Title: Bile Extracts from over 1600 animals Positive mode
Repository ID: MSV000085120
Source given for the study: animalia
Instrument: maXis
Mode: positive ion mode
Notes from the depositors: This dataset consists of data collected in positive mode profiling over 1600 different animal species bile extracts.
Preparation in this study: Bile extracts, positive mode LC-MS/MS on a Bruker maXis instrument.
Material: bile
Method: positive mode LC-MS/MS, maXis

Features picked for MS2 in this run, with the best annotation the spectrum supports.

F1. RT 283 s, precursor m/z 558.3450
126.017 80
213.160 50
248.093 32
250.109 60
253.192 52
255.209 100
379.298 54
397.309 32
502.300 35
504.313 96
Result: Composition C29H52NO7S+; not identified further. Likely class: Steroids and steroid derivatives. Estimated probability 1.00.
Peak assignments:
- 126.017: C5H4NO3+
- 213.160: C16H21+
- 248.093: C10H18NO4S+
- 250.109: C10H20NO4S+
- 253.192: C19H25+
- 504.313: C29H46NO4S+ (3 H2O lost)

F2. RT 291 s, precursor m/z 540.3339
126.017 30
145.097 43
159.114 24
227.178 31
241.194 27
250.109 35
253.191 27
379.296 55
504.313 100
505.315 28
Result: Composition C29H50NO6S+; not identified further. Likely class: Steroids and steroid derivatives. Estimated probability 0.99.
Peak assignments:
- 126.017: C5H4NO3+
- 159.114: C12H15+
- 227.178: C17H23+
- 250.109: C10H20NO4S+
- 253.191: C19H25+
- 504.313: C29H46NO4S+ (2 H2O lost)

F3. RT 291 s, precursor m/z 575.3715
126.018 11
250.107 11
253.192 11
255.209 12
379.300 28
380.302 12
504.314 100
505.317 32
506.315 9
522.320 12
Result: C29H55N2O7S+; most likely C29H51NO7S as [M+NH4]+. No structure assigned. Likely class: Steroids and steroid derivatives. Estimated probability 0.96.
Structure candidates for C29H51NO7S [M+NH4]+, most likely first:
- CC(CCCC(C)C1CCC2C3C(O)CC4CC(O)CCC4(C)C3CC(O)C12C)C(=O)NCCS(=O)(=O)O 0.47
- something else 0.53
Peak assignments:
- 126.018: C5H4NO3+
- 253.192: C19H25+
- 255.209: C19H27+
- 504.314: C29H46NO4S+ (H9NO3 lost)
- 522.320: C29H48NO5S+ (2 H2O + NH3 lost)

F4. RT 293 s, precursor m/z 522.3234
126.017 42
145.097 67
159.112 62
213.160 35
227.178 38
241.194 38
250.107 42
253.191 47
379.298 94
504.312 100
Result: Composition C29H48NO5S+; not identified further. Likely class: Steroids and steroid derivatives. Estimated probability 0.99.
Peak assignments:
- 126.017: C5H4NO3+
- 213.160: C16H21+
- 227.178: C17H23+
- 253.191: C19H25+
- 504.312: C29H46NO4S+ (H2O lost)

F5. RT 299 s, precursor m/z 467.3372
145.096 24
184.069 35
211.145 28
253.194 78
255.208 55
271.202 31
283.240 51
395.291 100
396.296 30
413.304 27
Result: C27H47O6+; most likely C27H46O6 as [M+H]+. No structure assigned. Likely class: Steroids and steroid derivatives. Estimated probability 0.97.
Structure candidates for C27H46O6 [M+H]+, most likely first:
- CC(CCC(O)C(C)C1CCC2C3C(O)CC4CC(O)CCC4(C)C3CC(O)C12C)C(=O)O 0.12
- CC(CCC(O)C(C)C1C(O)CC2C3C(O)CC4CC(O)CCC4(C)C3CCC21C)C(=O)O 0.11
- CC(CCC(O)C(C)C1CC(O)C2C3C(O)CC4CC(O)CCC4(C)C3CCC12C)C(=O)O 0.05
- CC(CCC(O)C(C)C(=O)O)C1C(O)CC2C3C(O)CC4CC(O)CCC4(C)C3CCC21C 0.03
- CC(CCC(O)C(C)C(=O)O)C1CCC2C3C(O)CC4CC(O)CCC4(C)C3CC(O)C12C 0.03
- something else 0.66
Peak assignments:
- 211.145: C16H19+
- 253.194: C19H25+
- 255.208: C19H27+
- 395.291: C27H39O2+ (H8O4 lost)
- 413.304: C27H41O3+ (3 H2O lost)

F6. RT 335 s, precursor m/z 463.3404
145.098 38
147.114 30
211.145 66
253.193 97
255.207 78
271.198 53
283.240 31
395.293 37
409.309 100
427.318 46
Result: Level 3: related to the [M+H-H2O]+ ion of 5beta-Cholestane-3alpha,7alpha,12alpha,26-tetrol, CC(CO)CCCC(C)C1CCC2C3C(O)CC4CC(O)CCC4(C)C3CC(O)C12C, with +CO2 (+43.9898 Da). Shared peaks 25, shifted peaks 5. That gives C28H47O5+. The scaffold is a hypothesis.
Peak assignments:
- 147.114: C11H15+
- 211.145: C16H19+
- 253.193: C19H25+
- 255.207: C19H27+
- 283.240: C21H31+ (C7H16O5 lost)
- 409.309: C28H41O2+ (3 H2O lost)
- 427.318: C28H43O3+ (2 H2O lost)

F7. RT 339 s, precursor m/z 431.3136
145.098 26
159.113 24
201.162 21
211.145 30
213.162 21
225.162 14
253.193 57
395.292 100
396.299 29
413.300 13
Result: Composition C27H43O4+; not identified further. Likely class: Steroids and steroid derivatives. Estimated probability 1.00.
Peak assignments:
- 145.098: C11H13+
- 201.162: C15H21+
- 211.145: C16H19+
- 213.162: C16H21+
- 225.162: C17H21+
- 253.193: C19H25+ (C8H18O4 lost)
- 395.292: C27H39O2+ (2 H2O lost)
- 413.300: C27H41O3+ (H2O lost)

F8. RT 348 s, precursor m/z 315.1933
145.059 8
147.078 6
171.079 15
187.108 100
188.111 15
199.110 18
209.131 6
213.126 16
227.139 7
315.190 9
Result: Level 2: 1,4a-dimethyl-9-oxo-7-propan-2-yl-3,4,10,10a-tetrahydro-2H-phenanthrene-1-carboxylic acid | C20H26O3 | [M+H]+ | CC(C)c1ccc2c(c1)C(=O)CC1C(C)(C(=O)O)CCCC21C. Compound class: Lipids and lipid-like molecules / Prenol lipids.
Peak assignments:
- 147.078: C10H11O+ (C10H16O2 lost)
- 171.079: C12H11O+ (C8H16O2 lost)
- 187.108: C13H15O+ (C7H12O2 lost)
- 199.110: C14H15O+ (C6H12O2 lost)
- 209.131: C16H17+ (C4H10O3 lost)
- 213.126: C15H17O+ (C5H10O2 lost)
- 227.139: C16H19O+ (C4H8O2 lost)
- 315.190: precursor

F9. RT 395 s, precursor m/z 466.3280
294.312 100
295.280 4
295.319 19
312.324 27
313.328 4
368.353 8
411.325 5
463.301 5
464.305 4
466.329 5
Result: C23H49NO6P+; most likely C23H48NO6P as [M+H]+. No structure assigned. Likely class: Glycerophospholipids. Estimated probability 0.93.
Structure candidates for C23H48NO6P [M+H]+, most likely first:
- CCCCCCCCC=CCCCCCCCCNCCOP(=O)(O)OCC(O)CO (in silico) 0.09
- something else 0.91
Peak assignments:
- 294.312: C20H40N+ (C3H9O6P lost)
- 312.324: C20H42NO+ (C3H7O5P lost)
- 466.329: precursor

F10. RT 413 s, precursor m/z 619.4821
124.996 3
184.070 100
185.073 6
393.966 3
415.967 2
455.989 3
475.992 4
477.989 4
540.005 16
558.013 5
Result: Fragments are those of a sphingomyelin. Mass fits SM 28:1;O2, C33H67N2O6P, as [M+H]+.
Peak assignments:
- 184.070: C5H15NO4P+

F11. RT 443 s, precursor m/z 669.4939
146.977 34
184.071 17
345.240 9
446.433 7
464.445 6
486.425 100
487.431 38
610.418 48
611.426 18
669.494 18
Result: C35H71N2NaO6P+; most likely C35H71N2O6P as [M+Na]+. No structure assigned. Likely class: Sphingolipids. Estimated probability 0.96.
Peak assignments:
- 610.418: C32H62NNaO6P+ (C3H9N lost)
- 669.494: precursor

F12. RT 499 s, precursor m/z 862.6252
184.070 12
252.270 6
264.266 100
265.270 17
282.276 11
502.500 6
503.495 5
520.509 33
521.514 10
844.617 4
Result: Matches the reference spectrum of Hex2Cer 18:1;O2/16:0: C46H87NO13, ion [M+H]+. Class: dihexosylceramide.
Peak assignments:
- 264.266: C18H34N+
- 282.276: C18H36NO+
- 520.509: C34H66NO2+

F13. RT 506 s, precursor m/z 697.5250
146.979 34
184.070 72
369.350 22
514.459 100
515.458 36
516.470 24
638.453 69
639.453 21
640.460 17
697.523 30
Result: C37H75N2NaO6P+; most likely C37H75N2O6P as [M+Na]+. No structure assigned. Estimated probability 0.93.
Peak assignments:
- 369.350: C27H45+
- 697.523: precursor

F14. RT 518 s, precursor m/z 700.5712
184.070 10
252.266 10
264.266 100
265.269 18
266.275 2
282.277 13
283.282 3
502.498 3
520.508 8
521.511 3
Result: [M+H]+ of HexCer 18:1;O2/16:0, C40H77NO8 (rule-based lipid annotation).
Peak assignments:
- 252.266: C17H34N+
- 264.266: C18H34N+
- 282.277: C18H36NO+
- 520.508: C34H66NO2+ (C6H12O6 lost)

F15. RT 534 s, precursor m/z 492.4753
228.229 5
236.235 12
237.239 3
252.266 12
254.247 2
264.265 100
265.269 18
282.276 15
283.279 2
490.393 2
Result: Cer 18:1;O2/14:0, C32H63NO3, [M+H-H2O]+; ceramide by its class-specific fragments.
Peak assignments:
- 228.229: C14H30NO+
- 236.235: C16H30N+
- 252.266: C17H34N+
- 264.265: C18H34N+
- 282.276: C18H36NO+

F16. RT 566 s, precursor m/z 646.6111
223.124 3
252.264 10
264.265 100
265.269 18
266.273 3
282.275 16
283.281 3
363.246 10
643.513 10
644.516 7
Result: Level 3: Cer 18:1;O2/24:2 | C42H79NO3 | [M+H]+.
Peak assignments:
- 252.264: C17H34N+
- 264.265: C18H34N+
- 282.275: C18H36NO+

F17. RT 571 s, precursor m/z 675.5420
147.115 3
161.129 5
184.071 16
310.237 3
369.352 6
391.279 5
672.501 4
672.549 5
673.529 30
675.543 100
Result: sphingomyelin; SM 32:1;O2; C37H75N2O6P; [M+H]+.
Peak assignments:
- 147.115: C11H15+
- 184.071: C5H15NO4P+
- 675.543: precursor

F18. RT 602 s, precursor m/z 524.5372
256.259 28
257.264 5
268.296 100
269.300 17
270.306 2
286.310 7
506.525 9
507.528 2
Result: C34H70NO2+; most likely C34H69NO2 as [M+H]+. No structure assigned. Estimated probability 0.99.
Structure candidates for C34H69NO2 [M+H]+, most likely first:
- N-[(2S,3R)-3-hydroxyoctadecan-2-yl]hexadecanamide, CCCCCCCCCCCCCCCC(=O)NC(C)C(O)CCCCCCCCCCCCCCC 0.12
- something else 0.88
Peak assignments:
- 256.259: C16H34NO+
- 268.296: C18H38N+
- 286.310: C18H40NO+
- 506.525: C34H68NO+ (H2O lost)

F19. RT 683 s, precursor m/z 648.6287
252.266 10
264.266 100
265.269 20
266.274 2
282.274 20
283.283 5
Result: ceramide; Cer 18:1;O2/24:1; C42H81NO3; [M+H]+. Double-bond positions are not determined.
Peak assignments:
- 252.266: C17H34N+
- 264.266: C18H34N+
- 282.274: C18H36NO+

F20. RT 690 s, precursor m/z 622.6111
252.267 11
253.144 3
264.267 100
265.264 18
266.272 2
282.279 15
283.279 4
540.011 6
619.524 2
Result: Lipid: Cer 18:1;O2/22:0 (C40H79NO3, [M+H]+).
Peak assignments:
- 252.267: C17H34N+
- 264.267: C18H34N+
- 282.279: C18H36NO+

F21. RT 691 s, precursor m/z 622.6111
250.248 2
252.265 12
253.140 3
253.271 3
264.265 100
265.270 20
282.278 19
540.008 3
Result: [M+H]+ of Cer 18:1;O2/22:0, C40H79NO3 (rule-based lipid annotation). Double-bond positions are not determined.
Peak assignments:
- 252.265: C17H34N+
- 264.265: C18H34N+
- 282.278: C18H36NO+

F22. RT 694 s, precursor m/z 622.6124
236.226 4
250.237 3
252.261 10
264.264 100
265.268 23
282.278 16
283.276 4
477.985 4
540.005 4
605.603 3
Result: [M+H]+ of Cer 18:1;O2/22:0, C40H79NO3 (rule-based lipid annotation).
Peak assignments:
- 264.264: C18H34N+
- 282.278: C18H36NO+

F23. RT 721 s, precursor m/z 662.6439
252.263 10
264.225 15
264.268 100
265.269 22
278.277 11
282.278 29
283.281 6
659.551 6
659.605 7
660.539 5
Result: ceramide; Cer 18:1;O2/25:1; C43H83NO3; [M+H]+. Double-bond positions are not determined.
Peak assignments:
- 264.268: C18H34N+
- 282.278: C18H36NO+
